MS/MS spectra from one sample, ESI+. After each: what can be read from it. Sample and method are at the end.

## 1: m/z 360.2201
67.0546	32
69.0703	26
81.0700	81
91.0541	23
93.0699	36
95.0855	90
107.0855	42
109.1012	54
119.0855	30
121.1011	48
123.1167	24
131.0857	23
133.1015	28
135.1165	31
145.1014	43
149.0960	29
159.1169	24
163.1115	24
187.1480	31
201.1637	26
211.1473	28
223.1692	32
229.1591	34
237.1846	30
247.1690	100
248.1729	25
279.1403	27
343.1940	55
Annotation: Ion formula probably C18H34NO4S+. Retention time: 3.7 min.
Annotated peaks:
- 67.0546 C5H7+
- 69.0703 C5H9+
- 81.0700 C6H9+
- 91.0541 C7H7+
- 93.0699 C7H9+
- 95.0855 C7H11+
- 107.0855 C8H11+
- 109.1012 C8H13+
- 119.0855 C9H11+
- 123.1167 C9H15+
- 131.0857 C10H11+
- 135.1165 C10H15+
- 145.1014 C11H13+
- 149.0960 C10H13O+
- 159.1169 C12H15+
- 163.1115 C11H15O+
- 187.1480 C14H19+
- 201.1637 C15H21+
- 211.1473 C16H19+
- 223.1692 C14H23O2+
- 229.1591 C16H21O+
- 237.1846 C15H25O2+
- 247.1690 C16H23O2+
- 279.1403 C16H23O2S+ loss of C2H11NO2
- 343.1940 C18H31O4S+ loss of NH3

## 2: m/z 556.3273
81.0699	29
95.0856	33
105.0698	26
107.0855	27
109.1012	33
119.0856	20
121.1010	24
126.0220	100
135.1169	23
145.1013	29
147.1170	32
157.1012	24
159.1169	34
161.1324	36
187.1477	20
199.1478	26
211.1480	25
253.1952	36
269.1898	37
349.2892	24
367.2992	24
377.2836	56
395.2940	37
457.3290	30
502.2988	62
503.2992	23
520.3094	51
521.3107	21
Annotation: Ion C29H50NO7S+, likely [M+H]+ of C29H49NO7S; structure open. Class: Steroids and steroid derivatives. Retention time: 3.8 min.
Annotated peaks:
- 81.0699 C6H9+
- 95.0856 C7H11+
- 105.0698 C8H9+
- 107.0855 C8H11+
- 109.1012 C8H13+
- 119.0856 C9H11+
- 126.0220 C2H8NO3S+
- 135.1169 C10H15+
- 145.1013 C11H13+
- 147.1170 C11H15+
- 157.1012 C12H13+
- 159.1169 C12H15+
- 161.1324 C12H17+
- 187.1477 C14H19+
- 199.1478 C15H19+
- 211.1480 C16H19+
- 253.1952 C19H25+
- 269.1898 C19H25O+
- 349.2892 C26H37+
- 367.2992 C26H39O+
- 377.2836 C27H37O+
- 395.2940 C27H39O2+
- 457.3290 C29H45O4+ loss of H5NO3S
- 502.2988 C29H44NO4S+ loss of 3 H2O
- 520.3094 C29H46NO5S+ loss of 2 H2O

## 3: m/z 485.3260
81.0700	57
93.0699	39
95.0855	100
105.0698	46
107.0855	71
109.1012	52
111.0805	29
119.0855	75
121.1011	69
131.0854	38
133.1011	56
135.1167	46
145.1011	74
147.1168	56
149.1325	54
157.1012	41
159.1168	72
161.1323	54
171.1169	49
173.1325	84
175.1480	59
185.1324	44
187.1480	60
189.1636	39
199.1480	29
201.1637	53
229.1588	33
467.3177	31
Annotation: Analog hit: 3-O-Acetyl-16alpha-hydroxytrametenolic acid | CC(=O)OC1CCC2(C)C3=C(CCC2C1(C)C)C1(C)CC(O)C(C(CCC=C(C)C)C(=O)O)C1(C)CC3 | [M+H]+ | delta -30.0470 | -C2H6. (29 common, 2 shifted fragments) That gives C30H44O5 ([M+H]+). The link is tentative. Retention time: 4.0 min.
Annotated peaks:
- 81.0700 C6H9+
- 93.0699 C7H9+
- 95.0855 C7H11+
- 105.0698 C8H9+
- 107.0855 C8H11+
- 109.1012 C8H13+
- 119.0855 C9H11+
- 131.0854 C10H11+
- 135.1167 C10H15+
- 145.1011 C11H13+
- 147.1168 C11H15+
- 149.1325 C11H17+
- 157.1012 C12H13+
- 159.1168 C12H15+
- 161.1323 C12H17+
- 171.1169 C13H15+
- 173.1325 C13H17+
- 175.1480 C13H19+
- 185.1324 C14H17+
- 187.1480 C14H19+
- 189.1636 C14H21+
- 199.1480 C15H19+
- 201.1637 C15H21+

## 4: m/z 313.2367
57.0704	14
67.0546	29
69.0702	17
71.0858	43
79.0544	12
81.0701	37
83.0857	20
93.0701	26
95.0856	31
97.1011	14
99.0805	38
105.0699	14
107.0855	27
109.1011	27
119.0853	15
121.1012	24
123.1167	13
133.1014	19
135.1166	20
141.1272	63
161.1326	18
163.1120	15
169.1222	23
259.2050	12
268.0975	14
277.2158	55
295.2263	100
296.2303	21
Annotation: Level 3: related to the [M+H-H2O]+ ion of 8-hydroxy-8-(3-octyloxiran-2-yl)octanoic acid, CCCCCCCCC1OC1C(O)CCCCCCC(=O)O, with +O (+15.9949 Da). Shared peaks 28, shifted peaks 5. Ion formula C18H33O4+. Most simply an extra oxygen (hydroxylated or oxidized form), position undetermined. Treat the relationship as a lead only. Retention time: 4.2 min.
Annotated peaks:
- 57.0704 C4H9+
- 67.0546 C5H7+
- 69.0702 C5H9+
- 71.0858 C5H11+
- 79.0544 C6H7+
- 81.0701 C6H9+
- 83.0857 C6H11+
- 93.0701 C7H9+
- 95.0856 C7H11+
- 97.1011 C7H13+
- 99.0805 C6H11O+
- 105.0699 C8H9+
- 107.0855 C8H11+
- 109.1011 C8H13+
- 119.0853 C9H11+
- 123.1167 C9H15+
- 135.1166 C10H15+
- 141.1272 C9H17O+
- 161.1326 C12H17+
- 163.1120 C11H15O+
- 259.2050 C18H27O+ loss of 3 H2O
- 277.2158 C18H29O2+ loss of 2 H2O
- 295.2263 C18H31O3+ loss of H2O

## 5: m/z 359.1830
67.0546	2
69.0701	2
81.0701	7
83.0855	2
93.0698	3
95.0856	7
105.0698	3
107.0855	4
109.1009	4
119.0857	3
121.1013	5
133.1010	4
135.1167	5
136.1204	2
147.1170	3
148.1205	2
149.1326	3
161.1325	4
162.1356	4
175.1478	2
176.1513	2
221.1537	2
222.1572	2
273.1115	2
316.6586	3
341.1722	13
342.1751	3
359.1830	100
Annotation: Ion C19H28NaO5+, likely [M+Na]+ of C19H28O5; structure open. Retention time: 4.3 min.
Annotated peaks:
- 67.0546 C5H7+
- 69.0701 C5H9+
- 81.0701 C6H9+
- 83.0855 C6H11+
- 93.0698 C7H9+
- 95.0856 C7H11+
- 105.0698 C8H9+
- 107.0855 C8H11+
- 109.1009 C8H13+
- 119.0857 C9H11+
- 135.1167 C10H15+
- 147.1170 C11H15+
- 149.1326 C11H17+
- 161.1325 C12H17+
- 175.1478 C13H19+
- 221.1537 C14H21O2+
- 341.1722 C19H26NaO4+ loss of H2O
- 359.1830 precursor

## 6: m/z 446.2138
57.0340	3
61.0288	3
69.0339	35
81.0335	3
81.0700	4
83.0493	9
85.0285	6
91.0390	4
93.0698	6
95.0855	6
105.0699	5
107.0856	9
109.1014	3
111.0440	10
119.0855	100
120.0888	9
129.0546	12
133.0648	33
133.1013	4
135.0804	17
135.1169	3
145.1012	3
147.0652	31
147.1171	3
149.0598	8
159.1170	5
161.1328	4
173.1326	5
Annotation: Formula only (level 4): C23H29N5O3, [M+Na]+. Retention time: 4.4 min.
Annotated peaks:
- 69.0339 C4H5O+
- 81.0700 C6H9+
- 83.0493 C5H7O+
- 85.0285 C4H5O2+
- 93.0698 C7H9+
- 95.0855 C7H11+
- 105.0699 C8H9+
- 107.0856 C8H11+
- 111.0440 C6H7O2+
- 119.0855 C9H11+
- 129.0546 C6H9O3+
- 133.0648 C9H9O+
- 135.0804 C9H11O+
- 149.0598 C9H9O2+
- 159.1170 C12H15+
- 161.1328 C12H17+
- 173.1326 C13H17+

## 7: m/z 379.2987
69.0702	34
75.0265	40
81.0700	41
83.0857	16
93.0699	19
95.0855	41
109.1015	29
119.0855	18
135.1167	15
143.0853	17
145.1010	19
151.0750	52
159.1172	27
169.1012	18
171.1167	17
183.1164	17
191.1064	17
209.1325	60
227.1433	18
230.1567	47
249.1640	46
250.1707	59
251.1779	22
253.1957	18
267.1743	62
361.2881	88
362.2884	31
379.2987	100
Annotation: The ion is C27H39O+. This ion alone may not settle the call. Retention time: 4.7 min.
Annotated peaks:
- 69.0702 C5H9+
- 81.0700 C6H9+
- 83.0857 C6H11+
- 93.0699 C7H9+
- 95.0855 C7H11+
- 109.1015 C8H13+
- 119.0855 C9H11+
- 135.1167 C10H15+
- 143.0853 C11H11+
- 145.1010 C11H13+
- 159.1172 C12H15+
- 169.1012 C13H13+
- 171.1167 C13H15+
- 183.1164 C14H15+
- 209.1325 C16H17+
- 227.1433 C16H19O+
- 249.1640 C19H21+
- 250.1707 C19H22+•
- 251.1779 C19H23+
- 253.1957 C19H25+
- 267.1743 C19H23O+
- 361.2881 C27H37+ loss of H2O
- 379.2987 precursor

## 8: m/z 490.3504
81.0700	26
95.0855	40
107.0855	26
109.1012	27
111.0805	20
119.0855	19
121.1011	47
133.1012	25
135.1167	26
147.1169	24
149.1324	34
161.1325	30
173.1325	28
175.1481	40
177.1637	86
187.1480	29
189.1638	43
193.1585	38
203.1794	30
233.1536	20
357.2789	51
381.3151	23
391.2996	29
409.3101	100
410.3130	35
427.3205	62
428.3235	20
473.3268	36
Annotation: The ion is C27H49NNaO5+. This ion alone may not settle the call. Retention time: 5.0 min.
Annotated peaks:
- 81.0700 C6H9+
- 95.0855 C7H11+
- 107.0855 C8H11+
- 109.1012 C8H13+
- 111.0805 C7H11O+
- 119.0855 C9H11+
- 135.1167 C10H15+
- 147.1169 C11H15+
- 149.1324 C11H17+
- 161.1325 C12H17+
- 173.1325 C13H17+
- 175.1481 C13H19+
- 177.1637 C13H21+
- 187.1480 C14H19+
- 189.1638 C14H21+
- 193.1585 C13H21O+
- 203.1794 C15H23+
- 233.1536 C15H21O2+
- 357.2789 C24H37O2+
- 427.3205 C26H44NaO3+ loss of CH5NO2

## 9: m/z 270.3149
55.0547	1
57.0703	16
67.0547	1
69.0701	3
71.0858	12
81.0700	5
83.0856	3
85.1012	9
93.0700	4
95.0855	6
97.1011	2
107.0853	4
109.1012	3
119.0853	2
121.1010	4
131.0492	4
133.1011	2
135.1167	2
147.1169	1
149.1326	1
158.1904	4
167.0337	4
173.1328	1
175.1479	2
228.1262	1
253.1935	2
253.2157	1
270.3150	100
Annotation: The ion is C18H40N+. May be an in-source fragment. Retention time: 5.1 min.
Annotated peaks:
- 55.0547 C4H7+
- 57.0703 C4H9+
- 69.0701 C5H9+
- 71.0858 C5H11+
- 83.0856 C6H11+
- 85.1012 C6H13+
- 97.1011 C7H13+
- 158.1904 C10H24N+
- 270.3150 precursor

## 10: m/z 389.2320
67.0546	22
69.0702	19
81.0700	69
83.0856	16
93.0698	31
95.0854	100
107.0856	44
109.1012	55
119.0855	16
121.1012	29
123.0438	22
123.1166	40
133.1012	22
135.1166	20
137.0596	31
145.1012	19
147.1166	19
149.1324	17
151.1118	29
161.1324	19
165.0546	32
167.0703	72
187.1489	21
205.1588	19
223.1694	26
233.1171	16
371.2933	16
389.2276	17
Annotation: The ion is C23H33O5+. Retention time: 5.1 min.
Annotated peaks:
- 67.0546 C5H7+
- 69.0702 C5H9+
- 81.0700 C6H9+
- 83.0856 C6H11+
- 93.0698 C7H9+
- 95.0854 C7H11+
- 107.0856 C8H11+
- 109.1012 C8H13+
- 119.0855 C9H11+
- 123.0438 C7H7O2+
- 123.1166 C9H15+
- 135.1166 C10H15+
- 137.0596 C8H9O2+
- 145.1012 C11H13+
- 147.1166 C11H15+
- 149.1324 C11H17+
- 151.1118 C10H15O+
- 161.1324 C12H17+
- 165.0546 C9H9O3+
- 167.0703 C9H11O3+
- 187.1489 C14H19+
- 205.1588 C14H21O+
- 223.1694 C14H23O2+
- 233.1171 C14H17O3+
- 389.2276 precursor

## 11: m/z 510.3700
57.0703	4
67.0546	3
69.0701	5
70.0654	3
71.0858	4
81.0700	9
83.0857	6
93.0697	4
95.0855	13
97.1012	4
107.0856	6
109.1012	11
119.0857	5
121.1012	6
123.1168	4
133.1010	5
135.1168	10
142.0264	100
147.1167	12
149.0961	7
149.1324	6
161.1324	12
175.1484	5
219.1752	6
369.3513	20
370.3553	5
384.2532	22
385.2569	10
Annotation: Level 3: C29H52NO4P | [M+H]+ | CC(C)CCCC(C)C1CCC2C3CC=C4CC(OP(=O)(O)OCCN)CCC4(C)C3CCC12C or isomer. Retention time: 5.1 min.
Annotated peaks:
- 67.0546 C5H7+
- 69.0701 C5H9+
- 71.0858 C5H11+
- 81.0700 C6H9+
- 83.0857 C6H11+
- 93.0697 C7H9+
- 95.0855 C7H11+
- 97.1012 C7H13+
- 107.0856 C8H11+
- 109.1012 C8H13+
- 119.0857 C9H11+
- 123.1168 C9H15+
- 135.1168 C10H15+
- 142.0264 C2H9NO4P+
- 147.1167 C11H15+
- 149.1324 C11H17+
- 161.1324 C12H17+
- 175.1484 C13H19+
- 369.3513 C27H45+

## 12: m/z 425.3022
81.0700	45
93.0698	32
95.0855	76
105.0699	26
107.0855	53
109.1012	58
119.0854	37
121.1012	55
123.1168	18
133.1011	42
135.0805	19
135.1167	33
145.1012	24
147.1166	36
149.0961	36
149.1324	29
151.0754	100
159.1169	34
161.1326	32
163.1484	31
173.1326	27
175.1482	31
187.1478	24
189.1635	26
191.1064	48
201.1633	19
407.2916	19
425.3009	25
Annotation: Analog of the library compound (CC(=CCCC(C)C1CCC2(C)C3=CCC4C(C)(C)C(=O)CCC4(C)C3CCC12C)C(=O)O); mass difference -30.0470, -C2H6. (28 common, 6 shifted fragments) Likely C28H40O3, observed as [M+H]+. Treat the relationship as a lead only. Retention time: 5.1 min.
Annotated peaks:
- 81.0700 C6H9+
- 93.0698 C7H9+
- 95.0855 C7H11+
- 105.0699 C8H9+
- 107.0855 C8H11+
- 109.1012 C8H13+
- 119.0854 C9H11+
- 123.1168 C9H15+
- 135.1167 C10H15+
- 145.1012 C11H13+
- 147.1166 C11H15+
- 149.0961 C10H13O+
- 149.1324 C11H17+
- 159.1169 C12H15+
- 161.1326 C12H17+
- 163.1484 C12H19+
- 173.1326 C13H17+
- 175.1482 C13H19+
- 187.1478 C14H19+
- 189.1635 C14H21+
- 191.1064 C12H15O2+
- 201.1633 C15H21+
- 425.3009 precursor

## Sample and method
Sample origin: Mus musculus
MS platform: Q Exactive
Preparation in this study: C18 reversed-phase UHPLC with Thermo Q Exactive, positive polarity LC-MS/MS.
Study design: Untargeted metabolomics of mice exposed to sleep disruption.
Sample: method: C18 reversed-phase UHPLC, positive mode, Q Exactive; strain: C57BL/6N; treatment: sleep disruption (group not specified)
Title: ONR MouseStudy
Repository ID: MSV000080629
